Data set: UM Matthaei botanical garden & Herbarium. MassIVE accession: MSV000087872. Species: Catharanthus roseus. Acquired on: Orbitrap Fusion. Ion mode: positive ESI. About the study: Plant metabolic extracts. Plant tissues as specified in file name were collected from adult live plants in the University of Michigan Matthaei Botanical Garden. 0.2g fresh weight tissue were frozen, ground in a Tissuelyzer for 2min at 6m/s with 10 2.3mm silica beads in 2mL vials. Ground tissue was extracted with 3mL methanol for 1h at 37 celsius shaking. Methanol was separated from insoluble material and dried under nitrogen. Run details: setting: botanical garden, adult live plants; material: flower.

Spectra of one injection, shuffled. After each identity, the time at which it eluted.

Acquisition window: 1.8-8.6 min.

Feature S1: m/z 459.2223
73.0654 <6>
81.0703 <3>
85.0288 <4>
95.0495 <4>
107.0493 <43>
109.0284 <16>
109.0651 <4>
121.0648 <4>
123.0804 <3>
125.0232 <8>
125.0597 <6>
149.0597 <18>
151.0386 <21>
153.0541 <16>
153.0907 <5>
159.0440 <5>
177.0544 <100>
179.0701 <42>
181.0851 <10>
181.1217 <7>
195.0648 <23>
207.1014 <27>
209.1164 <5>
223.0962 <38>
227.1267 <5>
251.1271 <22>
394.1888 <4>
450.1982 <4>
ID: Ion formula C22H35O10+; adduct and structure open. Elutes at 5.6 min.
Peaks: m/z 251.1271 C14H19O4+; m/z 227.1267 C12H19O4+; m/z 223.0962 C12H15O4+; m/z 209.1164 C12H17O3+; m/z 207.1014 C12H15O3+; m/z 195.0648 C10H11O4+; m/z 181.1217 C11H17O2+; m/z 181.0851 C10H13O3+; m/z 179.0701 C10H11O3+; m/z 177.0544 C10H9O3+; m/z 159.0440 C10H7O2+; m/z 153.0907 C9H13O2+; m/z 153.0541 C8H9O3+; m/z 151.0386 C8H7O3+; m/z 149.0597 C9H9O2+; m/z 125.0597 C7H9O2+; m/z 125.0232 C6H5O3+; m/z 121.0648 C8H9O+; m/z 109.0284 C6H5O2+; m/z 107.0493 C7H7O+; m/z 73.0654 C4H9O+

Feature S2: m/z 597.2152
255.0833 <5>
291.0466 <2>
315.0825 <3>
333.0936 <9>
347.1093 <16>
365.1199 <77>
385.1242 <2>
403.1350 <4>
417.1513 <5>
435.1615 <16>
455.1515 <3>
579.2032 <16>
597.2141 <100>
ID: Ion C26H38NaO14+, likely [M+Na]+ of C26H38O14; structure open. Elutes at 5.7 min.
Peaks: m/z 597.2141 C26H38NaO14+ (precursor); m/z 579.2032 C26H36NaO13+ loss of H2O; m/z 435.1615 C20H28NaO9+; m/z 417.1513 C20H26NaO8+; m/z 403.1350 C19H24NaO8+; m/z 365.1199 C16H22NaO8+; m/z 347.1093 C16H20NaO7+; m/z 333.0936 C15H18NaO7+; m/z 255.0833 C10H16NaO6+

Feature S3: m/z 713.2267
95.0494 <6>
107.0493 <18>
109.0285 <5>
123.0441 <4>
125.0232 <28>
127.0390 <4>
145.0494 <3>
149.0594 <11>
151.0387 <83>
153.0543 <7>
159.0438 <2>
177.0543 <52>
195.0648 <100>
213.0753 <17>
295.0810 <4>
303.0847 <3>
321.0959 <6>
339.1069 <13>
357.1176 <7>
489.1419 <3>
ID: Ion formula C32H41O18+; adduct and structure open. Elutes at 5.7 min.
Peaks: m/z 357.1176 C16H21O9+; m/z 339.1069 C16H19O8+; m/z 321.0959 C16H17O7+; m/z 213.0753 C10H13O5+; m/z 195.0648 C10H11O4+; m/z 177.0543 C10H9O3+; m/z 153.0543 C8H9O3+; m/z 151.0387 C8H7O3+; m/z 149.0594 C9H9O2+; m/z 127.0390 C6H7O3+; m/z 125.0232 C6H5O3+; m/z 123.0441 C7H7O2+; m/z 109.0285 C6H5O2+; m/z 107.0493 C7H7O+; m/z 95.0494 C6H7O+

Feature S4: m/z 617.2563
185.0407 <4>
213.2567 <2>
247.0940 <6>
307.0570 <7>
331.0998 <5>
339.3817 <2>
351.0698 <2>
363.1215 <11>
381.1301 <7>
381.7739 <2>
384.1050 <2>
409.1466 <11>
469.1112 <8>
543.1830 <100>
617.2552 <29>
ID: Ion C30H42NaO12+, likely [M+Na]+ of C30H42O12; structure open. Elutes at 6.2 min.
Peaks: m/z 617.2552 C30H42NaO12+ (precursor); m/z 543.1830 C26H32NaO11+ loss of C4H10O; m/z 409.1466 C18H26NaO9+; m/z 381.1301 C20H22NaO6+; m/z 363.1215 C20H20NaO5+; m/z 331.0998 C12H20NaO9+; m/z 307.0570 C16H12NaO5+; m/z 247.0940 C12H16NaO4+

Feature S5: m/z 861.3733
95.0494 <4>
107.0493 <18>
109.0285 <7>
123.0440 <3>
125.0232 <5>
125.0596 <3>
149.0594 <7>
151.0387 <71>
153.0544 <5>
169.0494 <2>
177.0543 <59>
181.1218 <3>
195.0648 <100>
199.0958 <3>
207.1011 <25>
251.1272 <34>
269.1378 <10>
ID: Ion formula C40H61O20+; adduct and structure open. This ion alone may not settle the call. Elutes at 5.7 min.
Peaks: m/z 269.1378 C14H21O5+; m/z 251.1272 C14H19O4+; m/z 207.1011 C12H15O3+; m/z 195.0648 C10H11O4+; m/z 177.0543 C10H9O3+; m/z 153.0544 C8H9O3+; m/z 151.0387 C8H7O3+; m/z 149.0594 C9H9O2+; m/z 125.0232 C6H5O3+; m/z 109.0285 C6H5O2+; m/z 107.0493 C7H7O+; m/z 95.0494 C6H7O+

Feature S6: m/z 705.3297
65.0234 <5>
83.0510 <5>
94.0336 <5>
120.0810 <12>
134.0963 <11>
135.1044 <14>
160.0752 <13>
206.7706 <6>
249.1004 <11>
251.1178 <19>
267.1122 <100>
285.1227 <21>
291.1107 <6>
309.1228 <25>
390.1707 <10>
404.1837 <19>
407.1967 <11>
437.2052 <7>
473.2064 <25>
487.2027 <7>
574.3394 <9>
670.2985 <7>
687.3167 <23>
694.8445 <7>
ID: Level 4: C38H45FN4O8 | [M+H]+. Elutes at 5.6 min.
Peaks: m/z 687.3167 C38H44FN4O7+ loss of H2O; m/z 487.2027 C29H28FN2O4+; m/z 291.1107 C10H16FN4O5+; m/z 285.1227 C16H17N2O3+; m/z 267.1122 C16H15N2O2+; m/z 160.0752 C10H10NO+; m/z 135.1044 C4H12FN4+; m/z 134.0963 C9H12N+; m/z 65.0234 CH5O3+

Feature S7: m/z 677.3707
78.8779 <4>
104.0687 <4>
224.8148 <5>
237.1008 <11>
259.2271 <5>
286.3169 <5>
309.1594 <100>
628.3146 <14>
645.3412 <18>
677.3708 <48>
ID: Ion formula C41H49N4O5+; adduct and structure open. Elutes at 5.9 min.
Peaks: m/z 677.3708 C41H49N4O5+ (precursor); m/z 645.3412 C40H45N4O4+ loss of CH4O; m/z 628.3146 C40H42N3O4+ loss of CH7NO; m/z 309.1594 C19H21N2O2+; m/z 259.2271 C15H31O3+

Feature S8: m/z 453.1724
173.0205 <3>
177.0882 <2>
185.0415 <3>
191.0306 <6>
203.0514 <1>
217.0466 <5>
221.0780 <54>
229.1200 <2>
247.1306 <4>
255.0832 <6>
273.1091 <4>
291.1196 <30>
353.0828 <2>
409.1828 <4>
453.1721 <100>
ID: Ion C20H30NaO10+, likely [M+Na]+ of C20H30O10; structure open. Elutes at 6.4 min.
Peaks: m/z 453.1721 C20H30NaO10+ (precursor); m/z 409.1828 C19H30NaO8+ loss of CO2; m/z 353.0828 C14H18NaO9+; m/z 291.1196 C14H20NaO5+; m/z 273.1091 C14H18NaO4+; m/z 255.0832 C10H16NaO6+; m/z 247.1306 C13H20NaO3+; m/z 221.0780 C10H14NaO4+; m/z 217.0466 C10H10NaO4+; m/z 191.0306 C8H8NaO4+; m/z 185.0415 C6H10NaO5+; m/z 177.0882 C9H14NaO2+; m/z 173.0205 C8H6NaO3+
Possible structures for C20H30O10 [M+Na]+ (probability): C=CC1C(OC2OC(CO)C(O)C(O)C2O)OC=C2C(=O)OC(OCCCC)CC21 (12%); C=CC1C(OC2OC(CO)C(O)C(O)C2O)OC=C(C(=O)OCCCC)C1CC=O (10%); other (78%)

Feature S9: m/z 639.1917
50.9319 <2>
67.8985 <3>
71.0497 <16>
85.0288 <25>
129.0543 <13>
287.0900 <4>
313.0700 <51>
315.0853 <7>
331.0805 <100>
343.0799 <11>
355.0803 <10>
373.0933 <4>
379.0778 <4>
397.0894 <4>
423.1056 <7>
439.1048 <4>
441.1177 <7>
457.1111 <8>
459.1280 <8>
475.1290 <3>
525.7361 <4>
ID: Ion C29H35O16+, likely [M+H]+ of C29H34O16; structure open. Elutes at 5.8 min.
Peaks: m/z 459.1280 C23H23O10+; m/z 457.1111 C23H21O10+; m/z 441.1177 C23H21O9+; m/z 355.0803 C19H15O7+; m/z 343.0799 C18H15O7+; m/z 331.0805 C17H15O7+; m/z 315.0853 C17H15O6+; m/z 313.0700 C17H13O6+; m/z 287.0900 C16H15O5+; m/z 129.0543 C6H9O3+; m/z 85.0288 C4H5O2+; m/z 71.0497 C4H7O+

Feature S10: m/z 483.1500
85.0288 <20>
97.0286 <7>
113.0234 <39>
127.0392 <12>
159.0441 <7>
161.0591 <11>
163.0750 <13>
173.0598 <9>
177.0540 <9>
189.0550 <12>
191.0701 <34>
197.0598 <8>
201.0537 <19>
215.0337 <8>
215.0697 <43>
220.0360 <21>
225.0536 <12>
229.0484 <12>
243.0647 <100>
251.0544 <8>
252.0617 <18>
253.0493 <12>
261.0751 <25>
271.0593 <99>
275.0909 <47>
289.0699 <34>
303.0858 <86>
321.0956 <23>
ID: Ion C22H27O12+, likely [M+H]+ of C22H26O12; structure open. Elutes at 5.9 min.
Peaks: m/z 321.0956 C16H17O7+; m/z 303.0858 C16H15O6+; m/z 289.0699 C15H13O6+; m/z 275.0909 C15H15O5+; m/z 271.0593 C15H11O5+; m/z 261.0751 C14H13O5+; m/z 253.0493 C15H9O4+; m/z 252.0617 C12H12O6+•; m/z 251.0544 C12H11O6+; m/z 243.0647 C14H11O4+; m/z 229.0484 C13H9O4+; m/z 225.0536 C14H9O3+; m/z 220.0360 C11H8O5+•; m/z 215.0697 C13H11O3+; m/z 215.0337 C12H7O4+; m/z 201.0537 C12H9O3+; m/z 197.0598 C13H9O2+; m/z 191.0701 C11H11O3+; m/z 189.0550 C11H9O3+; m/z 177.0540 C10H9O3+; m/z 173.0598 C11H9O2+; m/z 163.0750 C10H11O2+; m/z 161.0591 C10H9O2+; m/z 159.0441 C10H7O2+; m/z 127.0392 C6H7O3+; m/z 113.0234 C5H5O3+; m/z 97.0286 C5H5O2+; m/z 85.0288 C4H5O2+

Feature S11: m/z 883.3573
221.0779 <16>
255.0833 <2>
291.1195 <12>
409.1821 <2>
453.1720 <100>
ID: Ion formula C40H60NaO20+; adduct and structure open. Elutes at 5.7 min.
Peaks: m/z 453.1720 C20H30NaO10+; m/z 291.1195 C14H20NaO5+; m/z 221.0779 C10H14NaO4+

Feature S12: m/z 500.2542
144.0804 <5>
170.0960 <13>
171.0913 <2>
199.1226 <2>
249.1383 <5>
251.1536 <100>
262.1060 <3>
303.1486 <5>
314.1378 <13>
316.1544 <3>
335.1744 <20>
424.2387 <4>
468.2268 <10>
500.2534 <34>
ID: Ion formula C30H34N3O4+; adduct and structure open. Elutes at 6.1 min.
Peaks: m/z 500.2534 C30H34N3O4+ (precursor); m/z 468.2268 C29H30N3O3+ loss of CH4O; m/z 335.1744 C21H23N2O2+; m/z 314.1378 C18H20NO4+; m/z 303.1486 C20H19N2O+; m/z 251.1536 C17H19N2+; m/z 249.1383 C17H17N2+; m/z 170.0960 C12H12N+; m/z 144.0804 C10H10N+

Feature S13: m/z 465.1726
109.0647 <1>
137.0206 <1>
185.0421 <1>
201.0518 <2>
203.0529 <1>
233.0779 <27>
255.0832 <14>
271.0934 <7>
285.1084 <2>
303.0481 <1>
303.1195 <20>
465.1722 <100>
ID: Ion C21H30NaO10+, likely [M+Na]+ of C21H30O10; structure open. Elutes at 5.5 min.
Peaks: m/z 465.1722 C21H30NaO10+ (precursor); m/z 303.1195 C15H20NaO5+; m/z 285.1084 C15H18NaO4+; m/z 271.0934 C14H16NaO4+; m/z 255.0832 C10H16NaO6+; m/z 233.0779 C11H14NaO4+; m/z 203.0529 C6H12NaO6+; m/z 201.0518 C10H10NaO3+; m/z 185.0421 C6H10NaO5+; m/z 109.0647 C7H9O+

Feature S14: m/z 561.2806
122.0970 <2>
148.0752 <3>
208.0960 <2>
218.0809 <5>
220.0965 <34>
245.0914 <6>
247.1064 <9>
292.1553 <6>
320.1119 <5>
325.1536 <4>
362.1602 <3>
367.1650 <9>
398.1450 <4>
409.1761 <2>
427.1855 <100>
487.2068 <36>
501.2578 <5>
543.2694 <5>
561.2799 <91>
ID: Ion C29H41N2O9+, likely [M+H]+ of C29H40N2O9; structure open. Elutes at 5.9 min.
Peaks: m/z 561.2799 C29H41N2O9+ (precursor); m/z 543.2694 C29H39N2O8+ loss of H2O; m/z 501.2578 C27H37N2O7+ loss of C2H4O2; m/z 487.2068 C25H31N2O8+ loss of C4H10O; m/z 427.1855 C23H27N2O6+; m/z 398.1450 C18H24NO9+; m/z 367.1650 C21H23N2O4+; m/z 325.1536 C19H21N2O3+; m/z 320.1119 C16H18NO6+; m/z 292.1553 C16H22NO4+; m/z 247.1064 C13H15N2O3+; m/z 245.0914 C13H13N2O3+; m/z 220.0965 C12H14NO3+; m/z 218.0809 C12H12NO3+

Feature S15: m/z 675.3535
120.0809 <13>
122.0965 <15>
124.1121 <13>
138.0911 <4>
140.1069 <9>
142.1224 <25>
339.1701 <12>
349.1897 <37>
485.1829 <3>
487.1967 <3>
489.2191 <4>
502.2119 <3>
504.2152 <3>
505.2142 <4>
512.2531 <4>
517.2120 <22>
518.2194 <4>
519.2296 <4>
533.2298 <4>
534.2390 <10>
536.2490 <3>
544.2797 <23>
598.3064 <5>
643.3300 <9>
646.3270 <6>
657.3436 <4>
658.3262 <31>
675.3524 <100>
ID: Ion C41H47N4O5+, likely [M+H]+ of C41H46N4O5; structure open. Elutes at 5.5 min.
Peaks: m/z 675.3524 C41H47N4O5+ (precursor); m/z 658.3262 C41H44N3O5+ loss of NH3; m/z 657.3436 C41H45N4O4+ loss of H2O; m/z 646.3270 C40H44N3O5+ loss of CH3N; m/z 643.3300 C40H43N4O4+ loss of CH4O; m/z 598.3064 C39H40N3O3+ loss of C2H7NO2; m/z 544.2797 C32H38N3O5+; m/z 534.2390 C33H32N3O4+; m/z 533.2298 C35H33O5+; m/z 518.2194 C33H30N2O4+•; m/z 517.2120 C33H29N2O4+; m/z 512.2531 C31H34N3O4+; m/z 505.2142 C32H29N2O4+; m/z 502.2119 C32H28N3O3+; m/z 489.2191 C32H29N2O3+; m/z 487.1967 C27H27N4O5+; m/z 485.1829 C27H25N4O5+; m/z 349.1897 C22H25N2O2+; m/z 339.1701 C20H23N2O3+; m/z 142.1224 C8H16NO+; m/z 140.1069 C8H14NO+; m/z 138.0911 C8H12NO+; m/z 124.1121 C8H14N+; m/z 122.0965 C8H12N+; m/z 120.0809 C8H10N+

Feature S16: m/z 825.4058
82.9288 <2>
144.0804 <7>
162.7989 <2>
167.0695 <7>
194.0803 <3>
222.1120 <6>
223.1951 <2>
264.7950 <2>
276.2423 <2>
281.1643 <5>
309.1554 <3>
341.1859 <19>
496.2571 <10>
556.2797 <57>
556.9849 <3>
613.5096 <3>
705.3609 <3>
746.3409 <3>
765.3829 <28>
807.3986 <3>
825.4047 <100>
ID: [M+H]+ of C46H56N4O10; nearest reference C1CN(C=O)CC(CC(=O)CC)CC(C(=O)OC)(c2cc3c(cc2OC)N(C)C2C(O)(C(=O)OC)C(OC(C)=O)C4(CC)C=CCN5CCC32C54)c2[nH]c3ccccc3c21, or a close isomer. Elutes at 6.2 min.
Peaks: m/z 825.4047 C46H57N4O10+ (precursor); m/z 807.3986 C46H55N4O9+ loss of H2O; m/z 765.3829 C44H53N4O8+ loss of C2H4O2; m/z 556.2797 C33H38N3O5+; m/z 341.1859 C20H25N2O3+; m/z 281.1643 C18H21N2O+; m/z 222.1120 C12H16NO3+; m/z 194.0803 C10H12NO3+; m/z 167.0695 C9H11O3+; m/z 144.0804 C10H10N+

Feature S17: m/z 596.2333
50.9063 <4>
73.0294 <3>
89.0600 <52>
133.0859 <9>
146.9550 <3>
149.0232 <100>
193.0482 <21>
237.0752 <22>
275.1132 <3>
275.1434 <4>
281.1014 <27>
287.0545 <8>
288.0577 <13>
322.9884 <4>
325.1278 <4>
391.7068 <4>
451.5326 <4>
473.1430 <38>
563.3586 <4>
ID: Ion C28H38NO13+, likely [M+NH4]+ of C28H34O13; structure open. Elutes at 6.1 min.
Peaks: m/z 287.0545 C15H11O6+; m/z 281.1014 C14H17O6+; m/z 237.0752 C12H13O5+; m/z 149.0232 C8H5O3+; m/z 133.0859 C6H13O3+; m/z 89.0600 C4H9O2+
Possible structures for C28H34O13 [M+NH4]+ (probability): O=C(OCCOCCO)c1ccccc1C(=O)OCCOCCOC(=O)c1ccccc1C(=O)OCCOCCO (27%); other (73%)
